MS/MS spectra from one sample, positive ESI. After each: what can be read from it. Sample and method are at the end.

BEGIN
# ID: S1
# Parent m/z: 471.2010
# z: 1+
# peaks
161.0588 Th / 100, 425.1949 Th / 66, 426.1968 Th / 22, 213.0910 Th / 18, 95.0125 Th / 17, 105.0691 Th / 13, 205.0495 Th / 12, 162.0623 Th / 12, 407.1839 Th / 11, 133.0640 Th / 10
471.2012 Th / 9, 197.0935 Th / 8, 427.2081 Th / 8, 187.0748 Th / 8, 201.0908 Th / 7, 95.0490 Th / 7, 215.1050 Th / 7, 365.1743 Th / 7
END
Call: Peaks explained: 425.1949 C25H29O6+, 213.0910 C14H13O2+, 161.0588 C10H9O2+. C26H30O8, [M+H]+: Limonin or an isomer (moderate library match). CC1(C)OC2CC(=O)OCC23C1CC(=O)C1(C)C3CCC2(C)C(c3ccoc3)OC(=O)C3OC321. Compound class: Lipids and lipid-like molecules > Prenol lipids. Retention time: 4.0 min.

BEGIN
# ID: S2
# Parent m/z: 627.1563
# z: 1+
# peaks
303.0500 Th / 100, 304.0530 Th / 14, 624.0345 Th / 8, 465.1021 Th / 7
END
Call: Main product ions: 465.1021 C21H21O12+, 303.0500 C15H11O7+. The ion is C27H31O17+. Likely class: Flavonoids. Retention time: 3.7 min.
Chance of each structure: Delphinidin 3,5-diglucoside, OCC1OC(Oc2cc3c(OC4OC(CO)C(O)C(O)C4O)cc(O)cc3[o+]c2-c2cc(O)c(O)c(O)c2)C(O)C(O)C1O as [M]+, p=0.18 | q-Gal-glu, O=c1c(OC2OC(CO)C(O)C(O)C2O)c(-c2ccc(O)c(O)c2)oc2cc(OC3OC(CO)C(O)C(O)C3O)cc(O)c12 as [M+H]+, p=0.08 | other, p=0.74

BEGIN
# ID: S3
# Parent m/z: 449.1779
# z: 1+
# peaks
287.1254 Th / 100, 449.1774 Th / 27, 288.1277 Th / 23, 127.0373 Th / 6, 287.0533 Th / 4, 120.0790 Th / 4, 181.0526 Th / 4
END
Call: Likely formula C21H30O9 ([M+Na]+, ion C21H30NaO9+). Retention time: 4.1 min.

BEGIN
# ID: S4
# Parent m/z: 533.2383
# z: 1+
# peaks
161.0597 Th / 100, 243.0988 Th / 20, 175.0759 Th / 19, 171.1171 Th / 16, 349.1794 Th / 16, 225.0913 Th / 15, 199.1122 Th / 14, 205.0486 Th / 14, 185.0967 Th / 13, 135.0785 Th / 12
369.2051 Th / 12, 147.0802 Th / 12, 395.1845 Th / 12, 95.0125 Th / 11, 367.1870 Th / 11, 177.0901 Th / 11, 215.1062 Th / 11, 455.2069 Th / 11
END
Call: Peaks explained: 349.1794 C23H25O3+, 171.1171 C13H15+, 161.0597 C10H9O2+. Likely formula C28H36O10 ([M+H]+, ion C28H37O10+). Retention time: 4.5 min.
Chance of each structure for C28H36O10 [M+H]+: Nomilinic acid, CC(=O)OC(CC(=O)O)C1(C)C(C(C)(C)O)CC(=O)C2(C)C1CCC1(C)C(c3ccoc3)OC(=O)C3OC312, p=0.48 | CC(=O)OC(C)(C)C1C(=O)CC2(C)C(CCC3(C)C(c4ccoc4)OC(=O)C4OC432)C1(C)C(O)CC(=O)O, p=0.06 | CC(=O)OC1CC2C(C)(C)OC(=O)CC(O)C2(C)C2C(O)CC3(C)C(c4ccoc4)OC(=O)C4OC43C12C, p=0.05 | other, p=0.41

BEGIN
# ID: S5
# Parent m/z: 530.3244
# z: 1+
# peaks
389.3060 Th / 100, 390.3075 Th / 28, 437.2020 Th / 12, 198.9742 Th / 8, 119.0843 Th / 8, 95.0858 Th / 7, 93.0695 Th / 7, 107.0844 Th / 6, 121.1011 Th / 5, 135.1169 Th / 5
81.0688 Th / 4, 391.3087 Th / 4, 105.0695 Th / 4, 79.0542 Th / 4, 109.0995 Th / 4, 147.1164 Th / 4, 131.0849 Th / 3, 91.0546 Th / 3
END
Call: Assigned ions: 135.1169 C10H15+, 121.1011 C9H13+, 119.0843 C9H11+, 107.0844 C8H11+, 95.0858 C7H11+, 93.0695 C7H9+. Level 3: LPE 22:4 | C27H48NO7P | [M+H]+. Retention time: 7.2 min.

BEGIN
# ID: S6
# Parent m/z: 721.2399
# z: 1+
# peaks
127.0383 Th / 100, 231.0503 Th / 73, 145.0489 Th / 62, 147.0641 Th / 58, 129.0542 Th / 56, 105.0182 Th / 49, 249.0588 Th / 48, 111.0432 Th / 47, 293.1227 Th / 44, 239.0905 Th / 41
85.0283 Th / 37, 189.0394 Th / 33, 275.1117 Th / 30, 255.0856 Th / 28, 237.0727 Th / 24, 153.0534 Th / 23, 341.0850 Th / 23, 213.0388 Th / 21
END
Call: Peaks explained: 249.0588 C9H13O8+, 147.0641 C6H11O4+, 145.0489 C6H9O4+, 129.0542 C6H9O3+, 127.0383 C6H7O3+, 105.0182 C3H5O4+. Likely formula C27H44O22 ([M+H]+, ion C27H45O22+). Likely class: Organooxygen compounds. Retention time: 5.2 min.

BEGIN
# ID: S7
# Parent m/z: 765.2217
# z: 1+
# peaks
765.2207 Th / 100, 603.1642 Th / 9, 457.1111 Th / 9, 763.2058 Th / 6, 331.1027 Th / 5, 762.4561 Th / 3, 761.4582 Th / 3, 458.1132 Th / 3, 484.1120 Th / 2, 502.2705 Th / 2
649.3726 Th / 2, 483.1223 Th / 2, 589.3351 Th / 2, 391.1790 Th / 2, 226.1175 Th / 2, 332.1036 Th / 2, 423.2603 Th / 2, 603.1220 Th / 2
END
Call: Main product ions: 603.1642 C27H32NaO14+, 483.1223 C23H24NaO10+, 457.1111 C23H21O10+, 391.1790 C14H31O12+, 331.1027 C14H19O9+. The ion is C33H42NaO19+. Likely class: Flavonoids. Retention time: 3.7 min.
Chance of each structure for C33H42O19 [M+Na]+: Troxerutin, CC1OC(OCC2OC(Oc3c(-c4ccc(OCCO)c(OCCO)c4)oc4cc(OCCO)cc(O)c4c3=O)C(O)C(O)C2O)C(O)C(O)C1O, p=0.23 | CC1OC(OC2C(Oc3cc(O)c4c(c3)OC(c3ccc(O)cc3)CC4=O)OC(CO)C(O)C2O)C(O)C(O)C1OC1OC(CO)C(O)C(O)C1O, p=0.04 | CC1OC(OCC2OC(Oc3c(-c4ccc(OCCO)c(O)c4)oc4cc(OCCO)cc(OCCO)c4c3=O)C(O)C(O)C2O)C(O)C(O)C1O, p=0.04 | CC1OC(OC2C(CO)OC(Oc3c(-c4ccc(OCCO)c(OCCO)c4)oc4cc(OCCO)cc(O)c4c3=O)C(O)C2O)C(O)C(O)C1O, p=0.04 | other, p=0.65

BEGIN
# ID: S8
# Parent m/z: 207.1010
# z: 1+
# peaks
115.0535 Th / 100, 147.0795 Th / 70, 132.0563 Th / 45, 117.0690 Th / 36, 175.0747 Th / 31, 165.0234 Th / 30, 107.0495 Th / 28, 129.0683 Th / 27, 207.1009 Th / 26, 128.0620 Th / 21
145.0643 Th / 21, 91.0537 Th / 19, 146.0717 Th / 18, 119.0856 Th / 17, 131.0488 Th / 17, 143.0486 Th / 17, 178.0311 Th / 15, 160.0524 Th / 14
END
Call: Fragments: 147.0795 C10H11O+, 115.0535 C9H7+. The ion is C12H15O3+. Retention time: 5.8 min.

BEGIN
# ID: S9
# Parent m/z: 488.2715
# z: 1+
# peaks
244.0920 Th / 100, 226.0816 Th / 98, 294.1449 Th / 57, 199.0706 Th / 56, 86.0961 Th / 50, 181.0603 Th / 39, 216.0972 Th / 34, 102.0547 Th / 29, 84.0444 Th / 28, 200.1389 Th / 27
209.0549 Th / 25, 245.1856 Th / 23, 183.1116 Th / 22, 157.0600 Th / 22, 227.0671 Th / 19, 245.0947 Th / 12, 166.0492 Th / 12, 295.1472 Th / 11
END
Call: Likely formula C21H37N5O8 ([M+H]+, ion C21H38N5O8+). Likely class: Polypeptides. Retention time: 3.9 min.
Chance of each structure for C21H37N5O8 [M+H]+: CC(C)CC(NC(=O)C(CC(C)C)NC(=O)C(CC(N)=O)NC(=O)C(N)CCC(=O)O)C(=O)O (in silico), p=0.06 | CCC(C)C(NC(=O)C(CC(N)=O)NC(=O)C(N)CCC(=O)O)C(=O)NC(CC(C)C)C(=O)O (in silico), p=0.05 | CCC(C)C(NC(=O)C(CC(C)C)NC(=O)C(CC(N)=O)NC(=O)C(N)CCC(=O)O)C(=O)O (in silico), p=0.03 | other, p=0.86

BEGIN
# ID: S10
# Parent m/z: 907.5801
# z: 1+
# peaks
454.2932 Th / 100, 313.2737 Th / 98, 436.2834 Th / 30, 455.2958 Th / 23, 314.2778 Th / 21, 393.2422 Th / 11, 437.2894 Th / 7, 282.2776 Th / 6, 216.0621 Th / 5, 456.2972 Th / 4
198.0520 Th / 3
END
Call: Assigned ions: 436.2834 C28H38NO3+, 313.2737 C19H37O3+, 282.2776 C18H36NO+, 216.0621 C5H15NO6P+. The ion is C42H89N2O14P2+. Likely class: Glycerophospholipids. Retention time: 7.1 min.

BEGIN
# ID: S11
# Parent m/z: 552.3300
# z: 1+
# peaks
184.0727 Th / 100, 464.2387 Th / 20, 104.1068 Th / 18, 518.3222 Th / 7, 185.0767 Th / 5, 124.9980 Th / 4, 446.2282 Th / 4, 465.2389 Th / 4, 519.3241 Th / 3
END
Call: Main product ions: 464.2387 C21H39NO8P+, 184.0727 C5H15NO4P+. Likely formula C26H50NO9P ([M+H]+, ion C26H51NO9P+). Likely class: Glycerophospholipids. Retention time: 6.0 min.

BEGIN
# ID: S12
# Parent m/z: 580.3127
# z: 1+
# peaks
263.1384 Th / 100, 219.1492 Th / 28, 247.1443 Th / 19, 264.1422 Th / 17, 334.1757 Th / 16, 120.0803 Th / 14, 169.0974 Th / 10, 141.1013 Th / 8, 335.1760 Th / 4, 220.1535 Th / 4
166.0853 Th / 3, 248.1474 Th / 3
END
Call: Fragment formulas: 334.1757 C17H24N3O4+, 263.1384 C14H19N2O3+, 247.1443 C14H19N2O2+, 219.1492 C13H19N2O+, 169.0974 C8H13N2O2+, 120.0803 C8H10N+. Likely formula C31H41N5O6 ([M+H]+, ion C31H42N5O6+). Likely class: Polypeptides. Retention time: 4.5 min.
Chance of each structure for C31H41N5O6 [M+H]+: CC(NC(=O)C(NC(=O)C(N)Cc1ccccc1)C(C)C)C(=O)N1CCCC1C(=O)NC(Cc1ccccc1)C(=O)O (in silico), p=0.21 | other, p=0.79

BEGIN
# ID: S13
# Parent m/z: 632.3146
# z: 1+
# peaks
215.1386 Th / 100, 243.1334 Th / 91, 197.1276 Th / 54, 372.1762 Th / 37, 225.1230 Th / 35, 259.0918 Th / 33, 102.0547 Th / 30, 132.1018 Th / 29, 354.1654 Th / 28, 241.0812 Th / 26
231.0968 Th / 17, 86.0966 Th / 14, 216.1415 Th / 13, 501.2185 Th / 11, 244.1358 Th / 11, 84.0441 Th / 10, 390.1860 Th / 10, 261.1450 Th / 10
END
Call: Peaks explained: 372.1762 C16H26N3O7+, 243.1334 C11H19N2O4+, 215.1386 C10H19N2O3+, 197.1276 C10H17N2O2+. Likely formula C27H45N5O12 ([M+H]+, ion C27H46N5O12+). Likely class: Carboxylic acids and derivatives. Retention time: 3.8 min.

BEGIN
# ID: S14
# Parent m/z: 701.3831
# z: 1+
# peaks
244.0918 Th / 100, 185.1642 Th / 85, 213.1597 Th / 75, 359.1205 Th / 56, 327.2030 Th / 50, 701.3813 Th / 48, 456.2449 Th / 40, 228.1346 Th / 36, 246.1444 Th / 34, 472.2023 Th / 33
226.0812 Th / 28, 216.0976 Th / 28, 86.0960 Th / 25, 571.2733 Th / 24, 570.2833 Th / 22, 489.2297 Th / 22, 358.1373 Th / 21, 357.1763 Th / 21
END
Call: Fragments: 359.1205 C14H15N8O4+, 244.0918 C9H14N3O5+, 213.1597 C11H21N2O2+, 185.1642 C10H21N2O+. Likely formula C30H52N8O11 ([M+H]+, ion C30H53N8O11+). Likely class: Carboxylic acids and derivatives. Retention time: 3.7 min.

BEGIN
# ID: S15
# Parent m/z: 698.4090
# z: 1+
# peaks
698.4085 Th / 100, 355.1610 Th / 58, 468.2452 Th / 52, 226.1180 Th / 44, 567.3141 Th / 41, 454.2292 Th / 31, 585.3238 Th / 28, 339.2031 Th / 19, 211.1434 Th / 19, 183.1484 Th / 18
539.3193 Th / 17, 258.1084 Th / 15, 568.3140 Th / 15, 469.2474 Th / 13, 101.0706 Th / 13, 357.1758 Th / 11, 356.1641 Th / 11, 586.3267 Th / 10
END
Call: Main product ions: 226.1180 C10H16N3O3+, 211.1434 C11H19N2O2+, 183.1484 C10H19N2O+, 101.0706 C4H9N2O+. Likely formula C32H55N7O10 ([M+H]+, ion C32H56N7O10+). Likely class: Carboxylic acids and derivatives. Retention time: 4.0 min.

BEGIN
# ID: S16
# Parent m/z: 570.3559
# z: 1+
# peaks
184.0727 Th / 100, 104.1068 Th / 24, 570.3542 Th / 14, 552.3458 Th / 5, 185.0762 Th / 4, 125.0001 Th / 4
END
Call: Fragments: 184.0727 C5H15NO4P+, 104.1068 C5H14NO+. Fragments are those of a lysophosphatidylcholine. Mass fits LPC 22:5, C30H52NO7P, as [M+H]+. Retention time: 7.2 min.

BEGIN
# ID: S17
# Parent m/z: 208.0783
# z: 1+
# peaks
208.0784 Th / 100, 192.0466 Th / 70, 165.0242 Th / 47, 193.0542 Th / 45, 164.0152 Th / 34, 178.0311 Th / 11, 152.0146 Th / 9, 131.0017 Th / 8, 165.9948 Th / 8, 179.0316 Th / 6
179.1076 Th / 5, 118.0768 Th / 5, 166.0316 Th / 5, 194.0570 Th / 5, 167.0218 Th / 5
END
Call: Assigned ions: 192.0466 C10H10NOS+, 164.0152 C8H6NOS+. Likely formula C11H13NOS ([M+H]+, ion C11H14NOS+). Retention time: 6.0 min.

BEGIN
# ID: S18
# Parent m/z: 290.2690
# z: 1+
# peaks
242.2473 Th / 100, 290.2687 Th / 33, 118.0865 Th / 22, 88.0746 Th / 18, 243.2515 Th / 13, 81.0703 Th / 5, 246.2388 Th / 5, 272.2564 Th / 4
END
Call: Fragment formulas: 272.2564 C16H34NO2+, 242.2473 C15H32NO+, 118.0865 C5H12NO2+, 88.0746 C4H10NO+, 81.0703 C6H9+. Tentative composition C16H36NO3+. Retention time: 6.0 min.

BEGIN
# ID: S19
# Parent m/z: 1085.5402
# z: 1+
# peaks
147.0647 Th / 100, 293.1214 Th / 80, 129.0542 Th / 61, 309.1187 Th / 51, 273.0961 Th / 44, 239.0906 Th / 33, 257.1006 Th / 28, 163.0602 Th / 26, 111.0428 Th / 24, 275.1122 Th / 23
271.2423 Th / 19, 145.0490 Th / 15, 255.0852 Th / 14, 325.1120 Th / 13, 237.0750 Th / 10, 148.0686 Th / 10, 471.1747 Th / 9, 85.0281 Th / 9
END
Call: Fragment formulas: 293.1214 C12H21O8+, 147.0647 C6H11O4+, 129.0542 C6H9O3+. [M+H]+, C50H84O25, C=CC(C)(CCC=C(C)CCC=C(C)CCC=C(C)COC1OC(C)C(O)C(OC2OC(COC3OC(C)C(O)C(O)C3O)C(O)C(O)C2O)C1O)OC1OC(CO)C(O)C(O)C1OC1OC(CO)C(O)C(O)C1O, Capsianoside ii [level 2] No standard was run, so an isomer is possible. Class: Lipids and lipid-like molecules > Prenol lipids. Retention time: 5.1 min.

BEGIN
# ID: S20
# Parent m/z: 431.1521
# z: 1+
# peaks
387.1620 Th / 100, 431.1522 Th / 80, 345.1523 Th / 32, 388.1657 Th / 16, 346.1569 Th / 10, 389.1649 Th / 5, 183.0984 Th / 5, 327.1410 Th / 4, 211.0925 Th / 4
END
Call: Peaks explained: 387.1620 C16H28NaO9+, 183.0984 C8H16NaO3+. Likely formula C17H28O11 ([M+Na]+, ion C17H28NaO11+). Retention time: 4.3 min.

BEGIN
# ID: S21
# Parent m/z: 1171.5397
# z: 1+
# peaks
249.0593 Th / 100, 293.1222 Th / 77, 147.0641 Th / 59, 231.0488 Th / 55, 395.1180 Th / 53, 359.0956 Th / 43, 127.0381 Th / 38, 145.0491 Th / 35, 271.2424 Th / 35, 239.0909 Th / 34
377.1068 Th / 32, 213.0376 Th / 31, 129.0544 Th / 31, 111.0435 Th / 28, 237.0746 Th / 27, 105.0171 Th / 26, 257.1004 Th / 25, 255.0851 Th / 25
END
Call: Assigned ions: 395.1180 C15H23O12+, 359.0956 C15H19O10+, 293.1222 C12H21O8+, 249.0593 C9H13O8+, 231.0488 C9H11O7+, 147.0641 C6H11O4+. The ion is C53H87O28+. Likely class: Prenol lipids. Retention time: 5.2 min.

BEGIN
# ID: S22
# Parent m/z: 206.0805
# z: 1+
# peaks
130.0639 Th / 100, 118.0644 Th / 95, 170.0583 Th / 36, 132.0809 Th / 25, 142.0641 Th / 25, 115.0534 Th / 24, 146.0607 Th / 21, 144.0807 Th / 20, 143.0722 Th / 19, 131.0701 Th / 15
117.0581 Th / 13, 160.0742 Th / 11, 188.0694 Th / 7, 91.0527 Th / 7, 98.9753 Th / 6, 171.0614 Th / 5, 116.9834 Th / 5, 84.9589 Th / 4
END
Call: Marker ions: 130.0639 indolylmethyl (quinolinium). Level 2: Indolelactic acid | C11H11NO3 | [M+H]+ | O=C(O)C(O)Cc1c[nH]c2ccccc12. (Indoles and derivatives). Retention time: 3.6 min.

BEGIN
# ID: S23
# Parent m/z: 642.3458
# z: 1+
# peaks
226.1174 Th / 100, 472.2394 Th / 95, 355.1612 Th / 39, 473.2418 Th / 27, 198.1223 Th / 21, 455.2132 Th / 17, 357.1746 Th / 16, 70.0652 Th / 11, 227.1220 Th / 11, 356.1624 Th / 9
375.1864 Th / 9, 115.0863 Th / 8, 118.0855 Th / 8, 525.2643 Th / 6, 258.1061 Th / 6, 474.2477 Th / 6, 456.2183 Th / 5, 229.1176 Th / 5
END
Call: Main product ions: 472.2394 C20H34N5O8+, 226.1174 C10H16N3O3+, 198.1223 C9H16N3O2+, 70.0652 C4H8N+. Likely formula C28H47N7O10 ([M+H]+, ion C28H48N7O10+). Likely class: Polypeptides. Retention time: 3.7 min.
Chance of each structure for C28H47N7O10 [M+H]+: CCC(C)C(NC(=O)CN)C(=O)N1CCCC1C(=O)NC(CCC(N)=O)C(=O)NC(CCC(=O)O)C(=O)NC(C(=O)O)C(C)C (in silico), p=0.10 | other, p=0.90

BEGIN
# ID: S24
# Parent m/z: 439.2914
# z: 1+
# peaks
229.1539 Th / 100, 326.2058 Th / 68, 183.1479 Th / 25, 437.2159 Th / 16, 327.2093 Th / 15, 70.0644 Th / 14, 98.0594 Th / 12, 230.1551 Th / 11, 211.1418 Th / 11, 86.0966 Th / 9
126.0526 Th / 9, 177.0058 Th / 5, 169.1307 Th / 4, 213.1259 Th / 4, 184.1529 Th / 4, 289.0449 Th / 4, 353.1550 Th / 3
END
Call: Peaks explained: 326.2058 C16H28N3O4+, 229.1539 C11H21N2O3+, 183.1479 C10H19N2O+, 98.0594 C5H8NO+, 86.0966 C5H12N+, 70.0644 C4H8N+. Likely formula C22H38N4O5 ([M+H]+, ion C22H39N4O5+). Likely class: Polypeptides. Retention time: 4.0 min.
Chance of each structure for C22H38N4O5 [M+H]+: CC(C)CC(N)C(=O)N1CCCC1C(=O)N1CCCC1C(=O)NC(CC(C)C)C(=O)O, p=0.09 | CCC(C)C(N)C(=O)N1CCCC1C(=O)N1CCCC1C(=O)NC(CC(C)C)C(=O)O (in silico), p=0.07 | CCC(C)C(NC(=O)C1CCCN1C(=O)C1CCCN1C(=O)C(N)CC(C)C)C(=O)O (in silico), p=0.04 | CCC(C)C(N)C(=O)N1CCCC1C(=O)N1CCCC1C(=O)NC(C(=O)O)C(C)CC (in silico), p=0.04 | other, p=0.76

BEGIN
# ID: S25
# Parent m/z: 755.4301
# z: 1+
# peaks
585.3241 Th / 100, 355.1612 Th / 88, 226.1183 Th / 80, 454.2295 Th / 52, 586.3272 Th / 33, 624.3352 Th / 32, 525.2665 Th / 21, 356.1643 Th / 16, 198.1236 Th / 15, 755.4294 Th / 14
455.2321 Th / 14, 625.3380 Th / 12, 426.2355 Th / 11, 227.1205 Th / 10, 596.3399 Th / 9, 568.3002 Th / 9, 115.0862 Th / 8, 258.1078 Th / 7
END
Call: Peaks explained: 226.1183 C10H16N3O3+, 198.1236 C9H16N3O2+. Likely formula C34H58N8O11 ([M+H]+, ion C34H59N8O11+). Retention time: 4.2 min.

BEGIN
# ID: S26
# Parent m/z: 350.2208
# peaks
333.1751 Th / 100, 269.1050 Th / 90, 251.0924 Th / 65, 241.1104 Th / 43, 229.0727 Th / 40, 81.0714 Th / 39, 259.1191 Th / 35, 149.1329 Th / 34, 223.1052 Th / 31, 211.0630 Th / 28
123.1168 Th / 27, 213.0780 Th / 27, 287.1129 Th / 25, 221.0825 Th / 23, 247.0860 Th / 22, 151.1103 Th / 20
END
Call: Not annotated. Retention time: 5.4 min.

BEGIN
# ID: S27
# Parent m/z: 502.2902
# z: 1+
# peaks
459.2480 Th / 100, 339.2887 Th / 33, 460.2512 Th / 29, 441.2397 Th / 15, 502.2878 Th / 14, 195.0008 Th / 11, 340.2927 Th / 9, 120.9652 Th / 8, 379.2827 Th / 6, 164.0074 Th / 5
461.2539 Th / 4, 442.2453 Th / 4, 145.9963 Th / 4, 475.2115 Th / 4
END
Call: Fragments: 459.2480 C21H41NaO7P+, 339.2887 C21H39O3+, 164.0074 C2H8NNaO4P+, 145.9963 C2H6NNaO3P+. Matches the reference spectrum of LPE 18:1: C23H46NO7P, ion [M+Na]+. Belongs to lysophosphatidylethanolamine. Retention time: 7.2 min.

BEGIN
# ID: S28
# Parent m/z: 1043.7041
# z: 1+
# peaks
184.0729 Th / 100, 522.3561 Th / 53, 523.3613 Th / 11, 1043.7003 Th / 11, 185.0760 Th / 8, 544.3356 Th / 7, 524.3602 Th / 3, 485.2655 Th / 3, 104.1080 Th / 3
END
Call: The ion is C52H105N2O14P2+. Likely class: Glycerophospholipids. Retention time: 7.2 min.

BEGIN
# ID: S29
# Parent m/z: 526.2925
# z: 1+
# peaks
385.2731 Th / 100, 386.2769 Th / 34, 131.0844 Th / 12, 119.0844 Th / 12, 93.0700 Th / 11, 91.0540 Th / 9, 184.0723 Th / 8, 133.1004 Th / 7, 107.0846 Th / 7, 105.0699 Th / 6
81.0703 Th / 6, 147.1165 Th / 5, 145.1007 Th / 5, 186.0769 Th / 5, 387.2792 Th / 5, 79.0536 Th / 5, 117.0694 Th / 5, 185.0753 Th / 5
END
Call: Assigned ions: 385.2731 C25H37O3+, 131.0844 C10H11+, 119.0844 C9H11+, 93.0700 C7H9+. The ion is C27H45NO7P+. Likely class: Glycerophospholipids. Retention time: 6.8 min.

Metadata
Source given for the study: food metagenome
MS platform: maXis
Preparation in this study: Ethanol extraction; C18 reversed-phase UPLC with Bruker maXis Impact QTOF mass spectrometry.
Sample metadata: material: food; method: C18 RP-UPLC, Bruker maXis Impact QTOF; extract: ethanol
Project: ONR - Human Diet - QTOF
Keywords: food
Accession: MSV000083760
